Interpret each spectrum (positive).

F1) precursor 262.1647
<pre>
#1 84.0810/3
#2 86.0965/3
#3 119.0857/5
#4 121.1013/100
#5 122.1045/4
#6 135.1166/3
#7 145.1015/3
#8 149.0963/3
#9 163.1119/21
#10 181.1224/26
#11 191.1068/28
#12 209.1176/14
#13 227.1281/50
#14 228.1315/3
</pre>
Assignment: Ion formula C12H24NO5+; adduct and structure open. Retention time: 2.7 min.
Peaks:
119.0857: C9H11+ loss of C3H13NO5
121.1013: C9H13+ loss of C3H11NO5
163.1119: C11H15O+ loss of CH9NO4
181.1224: C11H17O2+ loss of CH7NO3
191.1068: C12H15O2+ loss of H9NO3
209.1176: C12H17O3+ loss of 2 H2O + NH3
227.1281: C12H19O4+ loss of H2O + NH3

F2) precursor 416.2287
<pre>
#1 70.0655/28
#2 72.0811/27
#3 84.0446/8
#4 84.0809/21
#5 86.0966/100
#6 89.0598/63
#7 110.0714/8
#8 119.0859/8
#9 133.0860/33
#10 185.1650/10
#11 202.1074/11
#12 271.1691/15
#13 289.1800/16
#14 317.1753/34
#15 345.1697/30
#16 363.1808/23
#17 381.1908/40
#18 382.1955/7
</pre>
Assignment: Ion formula C20H34NO8+; adduct and structure open. Retention time: 2.6 min.
Peaks:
89.0598: C4H9O2+
119.0859: C9H11+
133.0860: C6H13O3+
202.1074: C9H16NO4+
271.1691: C18H23O2+ loss of C2H11NO6
289.1800: C18H25O3+ loss of C2H9NO5
317.1753: C19H25O4+ loss of CH9NO4
345.1697: C20H25O5+ loss of H9NO3
363.1808: C20H27O6+ loss of 2 H2O + NH3
381.1908: C20H29O7+ loss of H2O + NH3

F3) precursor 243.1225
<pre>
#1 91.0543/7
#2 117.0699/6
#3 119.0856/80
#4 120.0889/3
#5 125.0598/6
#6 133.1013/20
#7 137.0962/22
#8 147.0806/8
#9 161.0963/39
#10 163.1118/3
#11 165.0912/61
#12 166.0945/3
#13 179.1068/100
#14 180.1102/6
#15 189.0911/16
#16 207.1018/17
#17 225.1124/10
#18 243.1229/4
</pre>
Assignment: Ion formula C12H19O5+; adduct and structure open. Retention time: 2.7 min.
Peaks:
91.0543: C7H7+ loss of C5H12O5
117.0699: C9H9+ loss of C3H10O5
119.0856: C9H11+ loss of C3H8O5
125.0598: C7H9O2+ loss of C5H10O3
133.1013: C10H13+ loss of C2H6O5
137.0962: C9H13O+ loss of C3H6O4
147.0806: C10H11O+ loss of C2H8O4
161.0963: C11H13O+ loss of CH6O4
165.0912: C10H13O2+ loss of C2H6O3
179.1068: C11H15O2+ loss of CH2O2 + H2O
189.0911: C12H13O2+ loss of 3 H2O
207.1018: C12H15O3+ loss of 2 H2O
225.1124: C12H17O4+ loss of H2O
243.1229: C12H19O5+ (precursor)

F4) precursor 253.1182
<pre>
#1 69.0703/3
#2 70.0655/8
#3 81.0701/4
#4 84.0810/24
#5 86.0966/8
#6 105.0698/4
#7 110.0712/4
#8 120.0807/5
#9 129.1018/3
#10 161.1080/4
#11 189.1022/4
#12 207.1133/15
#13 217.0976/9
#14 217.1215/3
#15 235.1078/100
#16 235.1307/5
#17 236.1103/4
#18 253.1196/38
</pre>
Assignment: C12H17N2O4+; most likely C12H16N2O4 as [M+H]+. No structure assigned. Retention time: 2.8 min.
Peaks:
70.0655: C4H8N+ loss of C8H9NO4
84.0810: C5H10N+ loss of C7H7NO4
86.0966: C5H12N+ loss of C7H5NO4
120.0807: C8H10N+ loss of C4H7NO4
207.1133: C11H15N2O2+ loss of CH2O2
217.0976: C12H13N2O2+ loss of 2 H2O
235.1078: C12H15N2O3+ loss of H2O
253.1196: C12H17N2O4+ (precursor)
Possible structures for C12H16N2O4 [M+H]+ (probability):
0.31 3-ethyl-2,5-pyrazinedipropanoic acid, CCc1nc(CCC(=O)O)cnc1CCC(=O)O
0.13 Cc1nc(CCC(=O)O)c(C)nc1CCC(=O)O
0.05 OCC1Cc2nc3c(nc2CO1)C(CO)OCC3
0.51 something else

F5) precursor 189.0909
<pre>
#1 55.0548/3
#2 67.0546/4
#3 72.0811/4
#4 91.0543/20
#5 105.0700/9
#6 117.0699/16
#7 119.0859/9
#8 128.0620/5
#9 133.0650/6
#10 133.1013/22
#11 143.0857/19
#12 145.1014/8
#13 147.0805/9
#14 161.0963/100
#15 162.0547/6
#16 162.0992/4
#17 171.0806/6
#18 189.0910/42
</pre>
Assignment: Ion formula C12H13O2+; adduct and structure open. Co-elutes with F3, which gives this ion as a fragment: possibly formed in the source. Retention time: 2.7 min.
Peaks:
91.0543: C7H7+ loss of C5H6O2
105.0700: C8H9+ loss of C4H4O2
117.0699: C9H9+ loss of C3H4O2
119.0859: C9H11+ loss of C3H2O2
133.0650: C9H9O+ loss of C3H4O
133.1013: C10H13+ loss of C2O2
143.0857: C11H11+ loss of CH2O2
145.1014: C11H13+ loss of CO2
147.0805: C10H11O+ loss of C2H2O
161.0963: C11H13O+ loss of CO
171.0806: C12H11O+ loss of H2O
189.0910: C12H13O2+ (precursor)

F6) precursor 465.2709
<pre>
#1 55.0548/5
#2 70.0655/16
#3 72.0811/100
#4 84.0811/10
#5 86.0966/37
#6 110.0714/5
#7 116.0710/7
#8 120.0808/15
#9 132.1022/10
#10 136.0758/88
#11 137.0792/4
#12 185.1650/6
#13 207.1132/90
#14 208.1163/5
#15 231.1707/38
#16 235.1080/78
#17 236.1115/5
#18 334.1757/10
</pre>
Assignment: C23H37N4O6+; most likely C23H36N4O6 as [M+H]+. No structure assigned. Retention time: 2.9 min.
Peaks:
55.0548: C4H7+
70.0655: C4H8N+
72.0811: C4H10N+
84.0811: C5H10N+
86.0966: C5H12N+
110.0714: C5H8N3+
116.0710: C5H10NO2+
120.0808: C8H10N+
132.1022: C6H14NO2+
136.0758: C8H10NO+
185.1650: C10H21N2O+
207.1132: C11H15N2O2+
231.1707: C11H23N2O3+
235.1080: C12H15N2O3+
334.1757: C17H24N3O4+ loss of C6H13NO2

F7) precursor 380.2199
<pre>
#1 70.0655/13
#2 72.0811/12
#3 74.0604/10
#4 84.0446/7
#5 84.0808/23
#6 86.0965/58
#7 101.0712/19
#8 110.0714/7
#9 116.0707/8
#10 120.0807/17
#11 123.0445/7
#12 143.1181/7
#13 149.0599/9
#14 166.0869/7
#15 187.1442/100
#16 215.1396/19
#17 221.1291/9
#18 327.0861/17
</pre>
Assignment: C19H30N3O5+; most likely C19H29N3O5 as [M+H]+. No structure assigned. Retention time: 3.0 min.
Peaks:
70.0655: C4H8N+
72.0811: C4H10N+
74.0604: C3H8NO+
84.0446: C4H6NO+
84.0808: C5H10N+
86.0965: C5H12N+
101.0712: C4H9N2O+
110.0714: C5H8N3+
116.0707: C5H10NO2+
120.0807: C8H10N+
123.0445: C7H7O2+
143.1181: C7H15N2O+
149.0599: C9H9O2+
166.0869: C9H12NO2+
187.1442: C9H19N2O2+ loss of C10H11NO3
215.1396: C10H19N2O3+ loss of C9H11NO2
221.1291: C12H17N2O2+ loss of C7H13NO3
Possible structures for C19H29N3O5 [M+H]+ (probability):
0.44 Thr-Ile-Phe, CCC(C)C(NC(=O)C(N)C(C)O)C(=O)NC(Cc1ccccc1)C(=O)O
0.07 Thr-Leu-Phe, CC(C)CC(NC(=O)C(N)C(C)O)C(=O)NC(Cc1ccccc1)C(=O)O
0.49 something else

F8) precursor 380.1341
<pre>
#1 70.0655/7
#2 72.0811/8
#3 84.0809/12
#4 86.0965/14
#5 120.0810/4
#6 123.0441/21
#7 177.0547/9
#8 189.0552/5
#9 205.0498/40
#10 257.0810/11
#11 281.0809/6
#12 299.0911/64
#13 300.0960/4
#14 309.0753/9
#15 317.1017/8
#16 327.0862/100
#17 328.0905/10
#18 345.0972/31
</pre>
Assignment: C18H22NO8+; most likely C18H18O8 as [M+NH4]+. No structure assigned. Retention time: 2.7 min.
Peaks:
123.0441: C7H7O2+
177.0547: C10H9O3+
189.0552: C11H9O3+ loss of C7H13NO5
205.0498: C11H9O4+ loss of C7H13NO4
257.0810: C15H13O4+ loss of C3H9NO4
281.0809: C17H13O4+ loss of CH9NO4
299.0911: C17H15O5+ loss of CH7NO3
309.0753: C18H13O5+ loss of H9NO3
317.1017: C17H17O6+ loss of CH5NO2
327.0862: C18H15O6+ loss of 2 H2O + NH3
345.0972: C18H17O7+ loss of H2O + NH3
Possible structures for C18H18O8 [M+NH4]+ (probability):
0.24 2,3-bis[(3,4-dihydroxyphenyl)methyl]butanedioic acid, O=C(O)C(Cc1ccc(O)c(O)c1)C(Cc1ccc(O)c(O)c1)C(=O)O
0.04 2,2-bis[(3,4-dihydroxyphenyl)methyl]butanedioic acid, O=C(O)CC(Cc1ccc(O)c(O)c1)(Cc1ccc(O)c(O)c1)C(=O)O
0.72 something else

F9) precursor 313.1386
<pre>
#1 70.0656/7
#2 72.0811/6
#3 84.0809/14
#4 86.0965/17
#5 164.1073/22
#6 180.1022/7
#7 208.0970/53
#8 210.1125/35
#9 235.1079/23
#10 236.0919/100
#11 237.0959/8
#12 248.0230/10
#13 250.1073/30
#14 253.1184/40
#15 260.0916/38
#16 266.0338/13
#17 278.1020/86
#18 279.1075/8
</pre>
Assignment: Ion formula C14H21N2O6+; adduct and structure open. Retention time: 2.3 min.
Peaks:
70.0656: C4H8N+
72.0811: C4H10N+
84.0809: C5H10N+
86.0965: C5H12N+
164.1073: C10H14NO+ loss of C4H7NO5
180.1022: C10H14NO2+ loss of C4H7NO4
208.0970: C11H14NO3+ loss of C3H7NO3
210.1125: C11H16NO3+ loss of C3H5NO3
235.1079: C12H15N2O3+ loss of C2H6O3
236.0919: C12H14NO4+ loss of C2H7NO2
250.1073: C13H16NO4+ loss of CH5NO2
253.1184: C12H17N2O4+ loss of C2H4O2
260.0916: C14H14NO4+ loss of 2 H2O + NH3
278.1020: C14H16NO5+ loss of H2O + NH3

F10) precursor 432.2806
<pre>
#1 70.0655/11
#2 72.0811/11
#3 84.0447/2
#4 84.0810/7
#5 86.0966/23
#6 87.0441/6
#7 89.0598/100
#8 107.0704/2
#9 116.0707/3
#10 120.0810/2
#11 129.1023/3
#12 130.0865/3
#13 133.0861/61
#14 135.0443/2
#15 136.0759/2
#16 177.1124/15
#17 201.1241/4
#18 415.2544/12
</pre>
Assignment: Ion formula C18H42NO10+; adduct and structure open. Retention time: 2.6 min.
Peaks:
87.0441: C4H7O2+
89.0598: C4H9O2+
133.0861: C6H13O3+
177.1124: C8H17O4+
415.2544: C18H39O10+ loss of NH3

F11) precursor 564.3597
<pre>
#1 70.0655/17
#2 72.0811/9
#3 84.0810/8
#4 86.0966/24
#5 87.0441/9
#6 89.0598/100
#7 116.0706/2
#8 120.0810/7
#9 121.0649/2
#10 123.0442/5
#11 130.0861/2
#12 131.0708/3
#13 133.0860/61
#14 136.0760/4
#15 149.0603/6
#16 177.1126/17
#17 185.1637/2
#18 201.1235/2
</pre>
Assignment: Ion formula C24H54NO13+; adduct and structure open. Retention time: 3.0 min.
Peaks:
87.0441: C4H7O2+
89.0598: C4H9O2+
123.0442: C7H7O2+
133.0860: C6H13O3+
149.0603: C9H9O2+
177.1126: C8H17O4+

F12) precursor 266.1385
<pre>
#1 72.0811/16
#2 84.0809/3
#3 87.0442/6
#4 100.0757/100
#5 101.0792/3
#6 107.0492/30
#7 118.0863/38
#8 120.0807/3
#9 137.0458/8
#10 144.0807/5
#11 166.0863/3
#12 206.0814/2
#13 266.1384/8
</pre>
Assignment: Ion formula C14H20NO4+; adduct and structure open. Retention time: 2.8 min.
Peaks:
72.0811: C4H10N+ loss of C10H10O4
87.0442: C4H7O2+ loss of C10H13NO2
100.0757: C5H10NO+ loss of C9H10O3
107.0492: C7H7O+ loss of C7H13NO3
118.0863: C5H12NO2+ loss of C9H8O2
144.0807: C10H10N+ loss of C4H10O4
266.1384: C14H20NO4+ (precursor)

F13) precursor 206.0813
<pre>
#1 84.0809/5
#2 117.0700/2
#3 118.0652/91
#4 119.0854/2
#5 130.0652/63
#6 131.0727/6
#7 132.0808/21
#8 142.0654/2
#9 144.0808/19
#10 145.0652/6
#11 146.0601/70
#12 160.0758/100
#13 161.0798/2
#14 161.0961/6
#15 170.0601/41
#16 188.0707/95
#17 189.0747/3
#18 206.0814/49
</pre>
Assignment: Level 2: Indolelactic acid | C11H11NO3 | [M+H]+ | O=C(O)C(O)Cc1c[nH]c2ccccc12. Retention time: 2.8 min.
Peaks:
117.0700: C9H9+ loss of C2H3NO3
118.0652: C8H8N+ from *c1c[nH]c2ccccc12
130.0652: C9H8N+ indolylmethyl (quinolinium)
132.0808: C9H10N+ from *Cc1c[nH]c2ccccc12
142.0654: C10H8N+ loss of CH2O2 + H2O
144.0808: C10H10N+ loss of CH2O3
146.0601: C9H8NO+ loss of C2H4O2
160.0758: C10H10NO+ loss of CH2O2
170.0601: C11H8NO+ loss of 2 H2O
188.0707: C11H10NO2+ loss of H2O
206.0814: C11H12NO3+ (precursor)

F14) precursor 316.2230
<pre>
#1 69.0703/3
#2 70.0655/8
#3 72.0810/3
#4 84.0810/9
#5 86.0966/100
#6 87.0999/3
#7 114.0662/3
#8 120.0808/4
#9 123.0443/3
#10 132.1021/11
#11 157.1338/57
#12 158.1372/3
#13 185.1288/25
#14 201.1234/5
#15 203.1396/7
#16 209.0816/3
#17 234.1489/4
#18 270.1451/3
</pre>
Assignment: C15H30N3O4+; most likely C15H29N3O4 as [M+H]+. No structure assigned. Retention time: 2.7 min.
Peaks:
70.0655: C4H8N+
84.0810: C5H10N+
86.0966: C5H12N+
120.0808: C8H10N+ loss of C7H20N2O4
132.1021: C6H14NO2+ loss of C9H16N2O2
157.1338: C8H17N2O+ loss of C7H13NO3
185.1288: C9H17N2O2+ loss of C6H13NO2
201.1234: C9H17N2O3+ loss of C6H13NO
203.1396: C9H19N2O3+ loss of C6H11NO
234.1489: C14H20NO2+ loss of CH10N2O2
Possible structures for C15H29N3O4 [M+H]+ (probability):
0.08 Ala-Ile-Ile, CCC(C)C(NC(=O)C(NC(=O)C(C)N)C(C)CC)C(=O)O
0.06 Ala-Ile-Leu, CCC(C)C(NC(=O)C(C)N)C(=O)NC(CC(C)C)C(=O)O
0.05 Ala-Leu-Ile, CCC(C)C(NC(=O)C(CC(C)C)NC(=O)C(C)N)C(=O)O
0.03 Ala-Leu-Leu, CC(C)CC(NC(=O)C(CC(C)C)NC(=O)C(C)N)C(=O)O
0.78 something else

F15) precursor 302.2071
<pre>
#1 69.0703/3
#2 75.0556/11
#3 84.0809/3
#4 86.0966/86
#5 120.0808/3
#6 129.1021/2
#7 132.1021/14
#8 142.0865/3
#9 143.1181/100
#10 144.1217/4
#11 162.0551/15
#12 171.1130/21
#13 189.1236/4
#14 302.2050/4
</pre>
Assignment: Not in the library, but it fragments like Gly-Ile (CCC(C)C(NC(=O)CN)C(=O)O) offset by +113.0841 = +C6H11NO. Formula C14H27N3O4, [M+H]+. Most simply a leucine or isoleucine residue added, position undetermined. The formula is firmer than the structure. Retention time: 2.6 min.
Peaks:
69.0703: C5H9+
75.0556: C2H7N2O+
84.0809: C5H10N+
86.0966: C5H12N+
120.0808: C8H10N+ loss of C6H18N2O4
129.1021: C6H13N2O+ loss of C8H15NO3
132.1021: C6H14NO2+ loss of C8H14N2O2
143.1181: C7H15N2O+ loss of C7H13NO3
171.1130: C8H15N2O2+ loss of C6H13NO2
189.1236: C8H17N2O3+ loss of C6H11NO
302.2050: C14H28N3O4+ (precursor)

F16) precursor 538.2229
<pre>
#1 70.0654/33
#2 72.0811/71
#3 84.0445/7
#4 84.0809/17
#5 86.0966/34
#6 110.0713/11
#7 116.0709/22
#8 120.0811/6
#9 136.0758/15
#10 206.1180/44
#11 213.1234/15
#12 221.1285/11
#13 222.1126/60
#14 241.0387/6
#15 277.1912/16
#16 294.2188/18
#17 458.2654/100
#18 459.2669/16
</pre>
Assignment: C25H36N3O8S+; most likely C25H35N3O8S as [M+H]+. No structure assigned. Retention time: 2.6 min.
Peaks:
70.0654: C4H8N+
72.0811: C4H10N+
84.0445: C4H6NO+
84.0809: C5H10N+
86.0966: C5H12N+
110.0713: C5H8N3+
116.0709: C5H10NO2+
120.0811: C8H10N+
136.0758: C8H10NO+
206.1180: C12H16NO2+
213.1234: C10H17N2O3+
221.1285: C12H17N2O2+
222.1126: C12H16NO3+
241.0387: C7H13O7S+
277.1912: C16H25N2O2+
294.2188: C16H28N3O2+
458.2654: C25H36N3O5+ loss of SO3

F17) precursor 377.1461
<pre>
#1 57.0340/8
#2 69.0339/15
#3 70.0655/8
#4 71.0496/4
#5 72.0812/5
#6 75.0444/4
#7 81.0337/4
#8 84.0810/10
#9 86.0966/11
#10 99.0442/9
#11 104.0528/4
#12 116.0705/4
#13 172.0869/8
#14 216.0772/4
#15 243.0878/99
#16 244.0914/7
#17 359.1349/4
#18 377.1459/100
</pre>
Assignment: Tentative: Riboflavin (C17H20N4O6, [M+H]+), Cc1cc2nc3c(O)nc(=O)nc-3n(CC(O)C(O)C(O)CO)c2cc1C, or a close isomer. Retention time: 2.5 min.
Peaks:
57.0340: C3H5O+
69.0339: C4H5O+
71.0496: C4H7O+
75.0444: C3H7O2+
81.0337: C5H5O+
99.0442: C5H7O2+
172.0869: C10H10N3+
216.0772: C11H10N3O2+ loss of C6H11NO4
243.0878: C12H11N4O2+ loss of C5H10O4
359.1349: C17H19N4O5+ loss of H2O
377.1459: C17H21N4O6+ (precursor)

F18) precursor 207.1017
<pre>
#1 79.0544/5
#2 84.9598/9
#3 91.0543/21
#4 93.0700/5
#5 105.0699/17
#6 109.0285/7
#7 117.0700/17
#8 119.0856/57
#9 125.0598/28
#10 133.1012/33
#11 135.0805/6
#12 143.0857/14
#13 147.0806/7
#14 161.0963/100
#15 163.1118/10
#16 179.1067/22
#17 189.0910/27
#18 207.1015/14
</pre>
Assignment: Ion formula C12H15O3+; adduct and structure open. Retention time: 2.7 min.
Peaks:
79.0544: C6H7+ loss of C6H8O3
91.0543: C7H7+ loss of C5H8O3
93.0700: C7H9+ loss of C5H6O3
105.0699: C8H9+ loss of C4H6O3
109.0285: C6H5O2+ loss of C6H10O
117.0700: C9H9+ loss of C3H6O3
119.0856: C9H11+ loss of C3H4O3
125.0598: C7H9O2+ loss of C5H6O
133.1012: C10H13+ loss of C2H2O3
135.0805: C9H11O+ loss of C3H4O2
143.0857: C11H11+ loss of CH2O2 + H2O
147.0806: C10H11O+ loss of C2H4O2
161.0963: C11H13O+ loss of CH2O2
163.1118: C11H15O+ loss of CO2
179.1067: C11H15O2+ loss of CO
189.0910: C12H13O2+ loss of H2O
207.1015: C12H15O3+ (precursor)

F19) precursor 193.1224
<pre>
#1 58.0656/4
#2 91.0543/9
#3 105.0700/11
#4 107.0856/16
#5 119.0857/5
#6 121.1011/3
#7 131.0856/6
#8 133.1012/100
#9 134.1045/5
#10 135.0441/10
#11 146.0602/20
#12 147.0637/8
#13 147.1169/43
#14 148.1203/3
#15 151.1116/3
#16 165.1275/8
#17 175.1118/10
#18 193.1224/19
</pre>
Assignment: Ion formula C12H17O2+; adduct and structure open. Retention time: 2.6 min.
Peaks:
91.0543: C7H7+ loss of C5H10O2
105.0700: C8H9+ loss of C4H8O2
107.0856: C8H11+ loss of C4H6O2
119.0857: C9H11+ loss of C3H6O2
131.0856: C10H11+ loss of C2H6O2
133.1012: C10H13+ loss of C2H4O2
135.0441: C8H7O2+ loss of C4H10
147.1169: C11H15+ loss of CH2O2
165.1275: C11H17O+ loss of CO
175.1118: C12H15O+ loss of H2O
193.1224: C12H17O2+ (precursor)

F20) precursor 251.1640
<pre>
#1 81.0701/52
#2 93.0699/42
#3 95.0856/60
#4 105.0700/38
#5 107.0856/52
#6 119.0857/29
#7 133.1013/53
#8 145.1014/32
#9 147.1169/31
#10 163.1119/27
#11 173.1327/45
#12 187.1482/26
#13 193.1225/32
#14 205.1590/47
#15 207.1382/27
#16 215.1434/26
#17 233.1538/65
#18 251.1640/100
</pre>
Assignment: Ion formula C15H23O3+; adduct and structure open. Retention time: 2.3 min.
Peaks:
81.0701: C6H9+ loss of C9H14O3
93.0699: C7H9+ loss of C8H14O3
95.0856: C7H11+ loss of C8H12O3
105.0700: C8H9+ loss of C7H14O3
107.0856: C8H11+ loss of C7H12O3
119.0857: C9H11+ loss of C6H12O3
133.1013: C10H13+ loss of C5H10O3
145.1014: C11H13+ loss of C4H10O3
147.1169: C11H15+ loss of C4H8O3
163.1119: C11H15O+ loss of C4H8O2
173.1327: C13H17+ loss of C2H6O3
187.1482: C14H19+ loss of CH2O2 + H2O
193.1225: C12H17O2+ loss of C3H6O
205.1590: C14H21O+ loss of CH2O2
207.1382: C13H19O2+ loss of C2H4O
215.1434: C15H19O+ loss of 2 H2O
233.1538: C15H21O2+ loss of H2O
251.1640: C15H23O3+ (precursor)

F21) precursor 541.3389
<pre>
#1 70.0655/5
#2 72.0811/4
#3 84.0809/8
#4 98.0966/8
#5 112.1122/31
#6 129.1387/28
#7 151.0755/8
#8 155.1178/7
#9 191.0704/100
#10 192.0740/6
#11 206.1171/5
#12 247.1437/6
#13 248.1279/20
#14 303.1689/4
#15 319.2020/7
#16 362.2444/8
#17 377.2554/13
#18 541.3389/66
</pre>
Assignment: C30H45N4O5+; most likely C30H44N4O5 as [M+H]+. No structure assigned. Retention time: 2.5 min.
Peaks:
70.0655: C4H8N+
72.0811: C4H10N+
84.0809: C5H10N+
98.0966: C6H12N+
112.1122: C7H14N+
129.1387: C7H17N2+
151.0755: C9H11O2+
155.1178: C8H15N2O+
191.0704: C11H11O3+
206.1171: C12H16NO2+
247.1437: C14H19N2O2+
248.1279: C14H18NO3+
319.2020: C18H27N2O3+
362.2444: C20H32N3O3+ loss of C10H13NO2
377.2554: C20H33N4O3+ loss of C10H12O2
541.3389: C30H45N4O5+ (precursor)

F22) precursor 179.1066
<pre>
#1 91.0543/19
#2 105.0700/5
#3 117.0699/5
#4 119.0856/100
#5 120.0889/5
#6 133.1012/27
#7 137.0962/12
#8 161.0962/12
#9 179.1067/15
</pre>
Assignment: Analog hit: 3-hydroxy-4,6-nonadienoic acid | CCC=CC=CC(O)CC(=O)O | [M+H-H2O]+ | delta +26.0157 | +C2H2. Ion formula C11H15O2+. Probably C2H2 more (two carbons and a double bond); the site is not known. The scaffold is a hypothesis. May be an in-source fragment of F18. Retention time: 2.7 min.
Peaks:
91.0543: C7H7+ loss of C4H8O2
105.0700: C8H9+ loss of C3H6O2
117.0699: C9H9+ loss of C2H6O2
119.0856: C9H11+ loss of C2H4O2
133.1012: C10H13+ loss of CH2O2
137.0962: C9H13O+ loss of C2H2O
161.0962: C11H13O+ loss of H2O
179.1067: C11H15O2+ (precursor)

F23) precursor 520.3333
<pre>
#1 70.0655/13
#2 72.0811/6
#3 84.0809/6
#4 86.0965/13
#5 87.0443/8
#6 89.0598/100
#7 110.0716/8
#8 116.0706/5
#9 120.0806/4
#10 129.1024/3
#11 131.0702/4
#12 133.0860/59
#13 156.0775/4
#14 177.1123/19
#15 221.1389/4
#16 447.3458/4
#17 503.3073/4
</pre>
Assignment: Ion formula C22H50NO12+; adduct and structure open. Retention time: 2.9 min.
Peaks:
87.0443: C4H7O2+
89.0598: C4H9O2+
133.0860: C6H13O3+
177.1123: C8H17O4+
503.3073: C22H47O12+ loss of NH3

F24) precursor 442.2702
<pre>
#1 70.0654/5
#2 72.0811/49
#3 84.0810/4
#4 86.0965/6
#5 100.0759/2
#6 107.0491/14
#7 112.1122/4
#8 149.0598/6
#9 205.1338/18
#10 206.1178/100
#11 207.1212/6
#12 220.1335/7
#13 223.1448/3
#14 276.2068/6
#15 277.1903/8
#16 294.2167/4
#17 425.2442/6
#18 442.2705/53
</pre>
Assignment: C25H36N3O4+; most likely C25H35N3O4 as [M+H]+. No structure assigned. Retention time: 2.8 min.
Peaks:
70.0654: C4H8N+
72.0811: C4H10N+
86.0965: C5H12N+
107.0491: C7H7O+
149.0598: C9H9O2+
205.1338: C12H17N2O+
206.1178: C12H16NO2+
220.1335: C13H18NO2+
276.2068: C16H26N3O+ loss of C9H10O3
277.1903: C16H25N2O2+ loss of C9H11NO2
294.2167: C16H28N3O2+ loss of C9H8O2
425.2442: C25H33N2O4+ loss of NH3
442.2705: C25H36N3O4+ (precursor)
Possible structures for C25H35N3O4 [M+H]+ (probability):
0.17 NCCCCN(CCCNC(=O)CCc1ccc(O)cc1)C(=O)CCc1ccc(O)cc1 (in silico)
0.03 O=C(CCc1ccc(O)cc1)NCCCCNCCCNC(=O)CCc1ccc(O)cc1 (in silico)
0.80 something else

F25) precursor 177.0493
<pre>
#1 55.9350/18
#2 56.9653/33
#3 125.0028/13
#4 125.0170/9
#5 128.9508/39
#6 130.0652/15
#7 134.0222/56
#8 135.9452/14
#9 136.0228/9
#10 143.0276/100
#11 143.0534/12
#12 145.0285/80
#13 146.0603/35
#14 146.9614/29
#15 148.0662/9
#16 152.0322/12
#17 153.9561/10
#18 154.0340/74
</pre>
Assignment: Unassigned. Retention time: 2.3 min.

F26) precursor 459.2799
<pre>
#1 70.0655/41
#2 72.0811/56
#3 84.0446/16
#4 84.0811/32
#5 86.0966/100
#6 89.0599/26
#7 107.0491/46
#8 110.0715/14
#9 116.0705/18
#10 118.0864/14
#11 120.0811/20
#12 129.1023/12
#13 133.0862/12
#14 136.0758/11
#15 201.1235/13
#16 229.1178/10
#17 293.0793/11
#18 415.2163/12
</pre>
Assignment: C21H39N4O7+; most likely C21H38N4O7 as [M+H]+. No structure assigned. Retention time: 2.8 min.
Peaks:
70.0655: C4H8N+
72.0811: C4H10N+
84.0446: C4H6NO+
84.0811: C5H10N+
86.0966: C5H12N+
89.0599: C4H9O2+
107.0491: C7H7O+
110.0715: C5H8N3+
116.0705: C5H10NO2+
118.0864: C5H12NO2+
120.0811: C8H10N+
129.1023: C6H13N2O+
133.0862: C6H13O3+
136.0758: C8H10NO+
201.1235: C9H17N2O3+
229.1178: C10H17N2O4+

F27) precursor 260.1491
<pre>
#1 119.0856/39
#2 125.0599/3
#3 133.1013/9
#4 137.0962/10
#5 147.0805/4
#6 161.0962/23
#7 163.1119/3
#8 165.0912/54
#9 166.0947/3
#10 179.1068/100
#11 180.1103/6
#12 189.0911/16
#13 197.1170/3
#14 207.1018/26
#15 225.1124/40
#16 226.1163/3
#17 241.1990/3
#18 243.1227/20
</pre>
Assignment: Ion formula C12H22NO5+; adduct and structure open. Retention time: 2.7 min.
Peaks:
119.0856: C9H11+ loss of C3H11NO5
133.1013: C10H13+ loss of C2H9NO5
137.0962: C9H13O+ loss of C3H9NO4
147.0805: C10H11O+ loss of C2H11NO4
161.0962: C11H13O+ loss of CH9NO4
165.0912: C10H13O2+ loss of C2H9NO3
179.1068: C11H15O2+ loss of CH7NO3
189.0911: C12H13O2+ loss of H9NO3
207.1018: C12H15O3+ loss of 2 H2O + NH3
225.1124: C12H17O4+ loss of H2O + NH3
243.1227: C12H19O5+ loss of NH3

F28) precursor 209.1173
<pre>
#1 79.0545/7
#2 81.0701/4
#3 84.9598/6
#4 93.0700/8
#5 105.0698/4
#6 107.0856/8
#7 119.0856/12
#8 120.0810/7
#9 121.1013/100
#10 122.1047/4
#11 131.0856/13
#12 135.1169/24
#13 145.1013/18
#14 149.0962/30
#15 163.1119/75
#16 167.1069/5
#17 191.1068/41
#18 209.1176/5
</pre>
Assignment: Ion formula C12H17O3+; adduct and structure open. Retention time: 2.6 min.
Peaks:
79.0545: C6H7+ loss of C6H10O3
81.0701: C6H9+ loss of C6H8O3
93.0700: C7H9+ loss of C5H8O3
107.0856: C8H11+ loss of C4H6O3
119.0856: C9H11+ loss of C3H6O3
121.1013: C9H13+ loss of C3H4O3
131.0856: C10H11+ loss of C2H6O3
135.1169: C10H15+ loss of C2H2O3
145.1013: C11H13+ loss of CH2O2 + H2O
149.0962: C10H13O+ loss of C2H4O2
163.1119: C11H15O+ loss of CH2O2
167.1069: C10H15O2+ loss of C2H2O
191.1068: C12H15O2+ loss of H2O
209.1176: C12H17O3+ (precursor)

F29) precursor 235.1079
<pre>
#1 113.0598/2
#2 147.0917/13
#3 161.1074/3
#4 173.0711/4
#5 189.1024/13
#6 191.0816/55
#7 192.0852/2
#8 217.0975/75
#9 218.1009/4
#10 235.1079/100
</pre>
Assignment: Ion formula C12H15N2O3+; adduct and structure open. Retention time: 2.8 min.
Peaks:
147.0917: C9H11N2+ loss of C3H4O3
161.1074: C10H13N2+ loss of C2H2O3
173.0711: C10H9N2O+ loss of C2H6O2
189.1024: C11H13N2O+ loss of CH2O2
191.0816: C10H11N2O2+ loss of C2H4O
217.0975: C12H13N2O2+ loss of H2O
235.1079: C12H15N2O3+ (precursor)
